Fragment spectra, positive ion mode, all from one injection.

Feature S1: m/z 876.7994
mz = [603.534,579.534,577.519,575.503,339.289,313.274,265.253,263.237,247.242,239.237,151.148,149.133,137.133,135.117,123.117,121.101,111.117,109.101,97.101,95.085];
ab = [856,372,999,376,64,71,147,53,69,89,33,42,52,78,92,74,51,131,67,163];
label = ["C39H71O4+","C37H71O4+","C37H69O4+","C37H67O4+","C21H39O3+","C19H37O3+","C18H33O+","C18H31O+","C18H31+","C16H31O+","","C11H17+","C10H17+","C10H15+","C9H15+","C9H13+","C8H15+","C8H13+","C7H13+","C7H11+"]
Annotation: Lipid: TG 52:2 (C55H102O6, [M+NH4]+). Only the total of carbons and double bonds is known. RT 1701 s.

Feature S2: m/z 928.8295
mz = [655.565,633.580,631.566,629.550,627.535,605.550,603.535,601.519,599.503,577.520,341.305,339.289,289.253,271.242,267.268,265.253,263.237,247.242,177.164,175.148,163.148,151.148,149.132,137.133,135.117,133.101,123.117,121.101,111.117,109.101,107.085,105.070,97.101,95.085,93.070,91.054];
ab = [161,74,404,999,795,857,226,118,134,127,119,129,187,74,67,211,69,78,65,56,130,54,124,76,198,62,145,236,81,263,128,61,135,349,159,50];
label = ["C43H75O4+","C41H77O4+","C41H75O4+","C41H73O4+","C41H71O4+","C39H73O4+","C39H71O4+","C39H69O4+","C39H67O4+","C37H69O4+","C21H41O3+","C21H39O3+","C20H33O+","C20H31+","C18H35O+","C18H33O+","C18H31O+","C18H31+","C13H21+","C13H19+","C12H19+","C11H19+","C11H17+","C10H17+","C10H15+","C10H13+","C9H15+","C9H13+","C8H15+","C8H13+","C8H11+","C8H9+","C7H13+","C7H11+","C7H9+","C7H7+"]
Annotation: [M+NH4]+ of TG 56:4, C59H106O6 (rule-based lipid annotation). RT 1699 s.

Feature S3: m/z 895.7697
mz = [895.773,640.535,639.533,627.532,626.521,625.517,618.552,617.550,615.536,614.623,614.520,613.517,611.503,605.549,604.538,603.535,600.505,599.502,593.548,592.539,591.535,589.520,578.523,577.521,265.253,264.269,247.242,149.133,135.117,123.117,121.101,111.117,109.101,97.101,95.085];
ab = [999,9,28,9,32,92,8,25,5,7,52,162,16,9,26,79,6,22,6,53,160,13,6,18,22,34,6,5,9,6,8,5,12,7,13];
label = ["C56H104NaO6+ precursor","","C40H72NaO4+","","","C39H70NaO4+","","","","","","","C38H68NaO4+","","","C39H71O4+","","","","","C38H71O4+","C38H69O4+","","C37H69O4+","C18H33O+","","","","C10H15+","","C9H13+","","C8H13+","C7H13+","C7H11+"]
Annotation: C56H104NaO6+; most likely C56H104O6 as [M+Na]+. No structure assigned. Class: Glycerolipids. Confidence 0.99. RT 1702 s.

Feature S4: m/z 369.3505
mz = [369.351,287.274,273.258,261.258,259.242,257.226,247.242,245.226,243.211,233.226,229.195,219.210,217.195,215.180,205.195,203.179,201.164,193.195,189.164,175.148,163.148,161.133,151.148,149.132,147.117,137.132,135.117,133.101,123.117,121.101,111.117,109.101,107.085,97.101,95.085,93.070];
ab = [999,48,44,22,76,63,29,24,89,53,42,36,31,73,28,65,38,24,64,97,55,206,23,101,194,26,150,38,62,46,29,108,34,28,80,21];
label = ["C27H45+ precursor","C21H35+ (C6H10 lost)","C20H33+ (C7H12 lost)","C19H33+ (C8H12 lost)","C19H31+ (C8H14 lost)","C19H29+ (C8H16 lost)","C18H31+ (C9H14 lost)","C18H29+ (C9H16 lost)","C18H27+ (C9H18 lost)","C17H29+ (C10H16 lost)","C17H25+ (C10H20 lost)","C16H27+ (C11H18 lost)","C16H25+ (C11H20 lost)","C16H23+ (C11H22 lost)","C15H25+ (C12H20 lost)","C15H23+ (C12H22 lost)","C15H21+ (C12H24 lost)","C14H25+ (C13H20 lost)","C14H21+ (C13H24 lost)","C13H19+ (C14H26 lost)","C12H19+","C12H17+","C11H19+","C11H17+","C11H15+","C10H17+","C10H15+","C10H13+","C9H15+","C9H13+","C8H15+","C8H13+","C8H11+","C7H13+","C7H11+","C7H9+"]
Annotation: Ion formula C27H45+; adduct and structure open. Class: Steroids and steroid derivatives. Confidence 1.00. RT 1722 s.

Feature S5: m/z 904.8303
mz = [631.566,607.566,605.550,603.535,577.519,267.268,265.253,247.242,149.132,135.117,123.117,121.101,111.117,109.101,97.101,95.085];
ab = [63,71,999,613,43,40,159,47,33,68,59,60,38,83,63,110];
label = ["C41H75O4+","C39H75O4+","C39H73O4+","C39H71O4+","C37H69O4+","C18H35O+","C18H33O+","C18H31+","","C10H15+","C9H15+","C9H13+","","C8H13+","C7H13+","C7H11+"]
Annotation: triacylglycerol; TG 54:2; C57H106O6; [M+NH4]+. RT 1721 s.

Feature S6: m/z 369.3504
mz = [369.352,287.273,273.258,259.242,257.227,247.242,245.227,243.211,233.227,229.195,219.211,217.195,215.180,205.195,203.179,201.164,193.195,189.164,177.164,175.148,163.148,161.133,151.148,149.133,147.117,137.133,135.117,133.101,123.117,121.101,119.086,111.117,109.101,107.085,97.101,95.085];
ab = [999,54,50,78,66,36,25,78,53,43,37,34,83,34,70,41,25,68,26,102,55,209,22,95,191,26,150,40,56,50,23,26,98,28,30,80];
label = ["C27H45+ precursor","C21H35+ (C6H10 lost)","C20H33+ (C7H12 lost)","C19H31+ (C8H14 lost)","C19H29+ (C8H16 lost)","C18H31+ (C9H14 lost)","C18H29+ (C9H16 lost)","C18H27+ (C9H18 lost)","C17H29+ (C10H16 lost)","C17H25+ (C10H20 lost)","C16H27+ (C11H18 lost)","C16H25+ (C11H20 lost)","C16H23+ (C11H22 lost)","C15H25+ (C12H20 lost)","C15H23+ (C12H22 lost)","C15H21+ (C12H24 lost)","C14H25+ (C13H20 lost)","C14H21+ (C13H24 lost)","C13H21+ (C14H24 lost)","C13H19+ (C14H26 lost)","C12H19+","C12H17+","C11H19+","C11H17+","C11H15+","C10H17+","C10H15+","C10H13+","C9H15+","C9H13+","C9H11+","C8H15+","C8H13+","C8H11+","C7H13+","C7H11+"]
Annotation: Ion formula C27H45+; adduct and structure open. Class: Steroids and steroid derivatives. Confidence 1.00. RT 1702 s.

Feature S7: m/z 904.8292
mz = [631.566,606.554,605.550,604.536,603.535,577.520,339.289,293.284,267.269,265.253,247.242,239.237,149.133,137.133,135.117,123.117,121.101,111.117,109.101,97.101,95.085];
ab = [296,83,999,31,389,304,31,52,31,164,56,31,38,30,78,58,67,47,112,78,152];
label = ["C41H75O4+","","C39H73O4+","","C39H71O4+","C37H69O4+","","C20H37O+","","C18H33O+","C18H31+","","","","C10H15+","C9H15+","C9H13+","C8H15+","C8H13+","C7H13+","C7H11+"]
Annotation: Lipid: TG 54:2 (C57H106O6, [M+NH4]+). RT 1713 s.

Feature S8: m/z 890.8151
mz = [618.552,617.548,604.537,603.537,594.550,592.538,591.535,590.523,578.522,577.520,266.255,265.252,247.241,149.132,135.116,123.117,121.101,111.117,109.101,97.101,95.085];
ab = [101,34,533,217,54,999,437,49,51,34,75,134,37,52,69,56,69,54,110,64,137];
label = ["","","","C39H71O4+","","","C38H71O4+","","","","","C18H33O+","","C11H17+","C10H15+","C9H15+","C9H13+","C8H15+","C8H13+","C7H13+","C7H11+"]
Annotation: [M+NH4]+ of TG 53:2, C56H104O6 (rule-based lipid annotation). Only the total of carbons and double bonds is known. RT 1698 s.

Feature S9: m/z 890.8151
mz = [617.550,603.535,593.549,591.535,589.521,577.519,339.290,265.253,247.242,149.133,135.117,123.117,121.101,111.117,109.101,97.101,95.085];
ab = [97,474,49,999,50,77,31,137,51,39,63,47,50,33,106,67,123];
label = ["C40H73O4+","C39H71O4+","C38H73O4+","C38H71O4+","C38H69O4+","C37H69O4+","","C18H33O+","C18H31+","","C10H15+","C9H15+","C9H13+","","C8H13+","C7H13+","C7H11+"]
Annotation: Lipid: TG 53:2 (C56H104O6, [M+NH4]+). RT 1698 s.

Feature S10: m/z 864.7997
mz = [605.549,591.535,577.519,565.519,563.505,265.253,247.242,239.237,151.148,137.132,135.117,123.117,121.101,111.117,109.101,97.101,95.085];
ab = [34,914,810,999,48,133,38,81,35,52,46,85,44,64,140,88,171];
label = ["","C38H71O4+","C37H69O4+","C36H69O4+","C36H67O4+","C18H33O+","","C16H31O+","","C10H17+","C10H15+","C9H15+","C9H13+","C8H15+","C8H13+","C7H13+","C7H11+"]
Annotation: Lipid: TG 51:1 (C54H102O6, [M+NH4]+). Sum composition; the individual chains are not resolved. RT 1697 s.

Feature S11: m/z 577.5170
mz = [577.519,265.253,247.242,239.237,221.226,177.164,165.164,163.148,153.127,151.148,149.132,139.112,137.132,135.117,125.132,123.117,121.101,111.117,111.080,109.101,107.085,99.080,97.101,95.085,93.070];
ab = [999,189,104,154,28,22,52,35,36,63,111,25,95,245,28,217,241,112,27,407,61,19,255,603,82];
label = ["C37H69O4+ precursor","C18H33O+","C18H31+","C16H31O+","C16H29+","","C12H21+","C12H19+","C10H17O+","C11H19+","C11H17+","C9H15O+","C10H17+","C10H15+","C9H17+","C9H15+","C9H13+","C8H15+","C7H11O+","C8H13+","C8H11+","","C7H13+","C7H11+","C7H9+"]
Annotation: Ion formula C37H69O4+; adduct and structure open. Class: Glycerolipids. Confidence 1.00. RT 1696 s.

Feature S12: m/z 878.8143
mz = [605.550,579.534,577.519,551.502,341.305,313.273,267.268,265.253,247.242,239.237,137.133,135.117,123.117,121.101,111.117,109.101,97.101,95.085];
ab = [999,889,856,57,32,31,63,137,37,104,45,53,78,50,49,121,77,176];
label = ["C39H73O4+","C37H71O4+","C37H69O4+","C35H67O4+","","","C18H35O+","C18H33O+","","C16H31O+","C10H17+","C10H15+","C9H15+","C9H13+","C8H15+","C8H13+","C7H13+","C7H11+"]
Annotation: triacylglycerol; TG 52:1; C55H104O6; [M+NH4]+. RT 1715 s.

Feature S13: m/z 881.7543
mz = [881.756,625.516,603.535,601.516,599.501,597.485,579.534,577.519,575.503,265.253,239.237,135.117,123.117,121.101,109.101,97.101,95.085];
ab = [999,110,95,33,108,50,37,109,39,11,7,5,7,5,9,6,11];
label = ["C55H102NaO6+ precursor","C39H70NaO4+","","","","C37H66NaO4+","","C37H69O4+","","C18H33O+","C16H31O+","C10H15+","C9H15+","C9H13+","C8H13+","C7H13+","C7H11+"]
Annotation: C55H102NaO6+; most likely C55H102O6 as [M+Na]+. No structure assigned. Class: Glycerolipids. Confidence 0.95. RT 1702 s.

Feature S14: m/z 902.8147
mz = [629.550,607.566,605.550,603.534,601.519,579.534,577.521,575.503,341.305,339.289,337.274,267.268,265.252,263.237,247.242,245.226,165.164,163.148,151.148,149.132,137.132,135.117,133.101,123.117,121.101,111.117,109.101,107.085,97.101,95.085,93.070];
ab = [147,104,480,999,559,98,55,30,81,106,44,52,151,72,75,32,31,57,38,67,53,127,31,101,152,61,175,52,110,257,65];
label = ["C41H73O4+","C39H75O4+","C39H73O4+","C39H71O4+","C39H69O4+","C37H71O4+","C37H69O4+","","C21H41O3+","C21H39O3+","C21H37O3+","C18H35O+","C18H33O+","C18H31O+","C18H31+","","","C12H19+","","C11H17+","C10H17+","C10H15+","","C9H15+","C9H13+","C8H15+","C8H13+","C8H11+","C7H13+","C7H11+","C7H9+"]
Annotation: Lipid: TG 54:3 (C57H104O6, [M+NH4]+). Sum composition; the individual chains are not resolved. RT 1704 s.

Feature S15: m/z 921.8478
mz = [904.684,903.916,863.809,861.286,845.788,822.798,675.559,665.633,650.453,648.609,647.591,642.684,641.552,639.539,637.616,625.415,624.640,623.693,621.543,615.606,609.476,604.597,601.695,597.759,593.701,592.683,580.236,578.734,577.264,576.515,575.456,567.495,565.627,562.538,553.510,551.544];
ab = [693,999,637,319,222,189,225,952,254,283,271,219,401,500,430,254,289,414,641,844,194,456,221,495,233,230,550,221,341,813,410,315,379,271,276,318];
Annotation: No annotation. RT 1721 s.

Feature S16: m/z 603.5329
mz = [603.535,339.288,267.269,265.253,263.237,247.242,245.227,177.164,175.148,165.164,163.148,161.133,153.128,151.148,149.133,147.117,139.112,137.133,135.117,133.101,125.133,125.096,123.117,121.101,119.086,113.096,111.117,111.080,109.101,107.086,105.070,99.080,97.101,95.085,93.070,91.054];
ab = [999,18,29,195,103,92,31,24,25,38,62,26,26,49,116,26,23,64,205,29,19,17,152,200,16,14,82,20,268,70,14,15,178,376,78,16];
label = ["C39H71O4+ precursor","C21H39O3+","C18H35O+","C18H33O+","C18H31O+","C18H31+","C18H29+","C13H21+","C13H19+","C12H21+","C12H19+","C12H17+","C10H17O+","C11H19+","C11H17+","C11H15+","C9H15O+","C10H17+","C10H15+","C10H13+","C9H17+","C8H13O+","C9H15+","C9H13+","C9H11+","","C8H15+","C7H11O+","C8H13+","C8H11+","","C6H11O+","C7H13+","C7H11+","C7H9+","C7H7+"]
Annotation: Ion formula C39H71O4+; adduct and structure open. Class: Glycerolipids. Confidence 1.00. RT 1696 s.

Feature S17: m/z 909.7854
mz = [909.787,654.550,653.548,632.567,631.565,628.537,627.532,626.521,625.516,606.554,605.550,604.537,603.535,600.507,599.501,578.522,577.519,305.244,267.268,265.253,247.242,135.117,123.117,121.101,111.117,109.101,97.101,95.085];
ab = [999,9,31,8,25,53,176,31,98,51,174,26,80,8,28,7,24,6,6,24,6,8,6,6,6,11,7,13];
label = ["C57H106NaO6+ precursor","","C41H74NaO4+","","","","","","C39H70NaO4+","","","","C39H71O4+","","","","C37H69O4+","","","C18H33O+","","C10H15+","","","","C8H13+","C7H13+","C7H11+"]
Annotation: C57H106NaO6+; most likely C57H106O6 as [M+Na]+. No structure assigned. Class: Glycerolipids. Confidence 0.96. RT 1716 s.

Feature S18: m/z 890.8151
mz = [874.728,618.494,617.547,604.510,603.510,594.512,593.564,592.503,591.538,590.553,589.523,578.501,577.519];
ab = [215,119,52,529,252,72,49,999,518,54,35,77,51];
label = ["","","C40H73O4+","","","","","","","","","","C37H69O4+"]
Annotation: triacylglycerol; TG 53:2; C56H104O6; [M+NH4]+. RT 1698 s.

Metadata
Species: Homo sapiens
Acquired on: LTQ Velos ETD
Clinical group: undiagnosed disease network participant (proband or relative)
Material: blood plasma
Method: LC-MS/MS lipidomics positive mode
Title: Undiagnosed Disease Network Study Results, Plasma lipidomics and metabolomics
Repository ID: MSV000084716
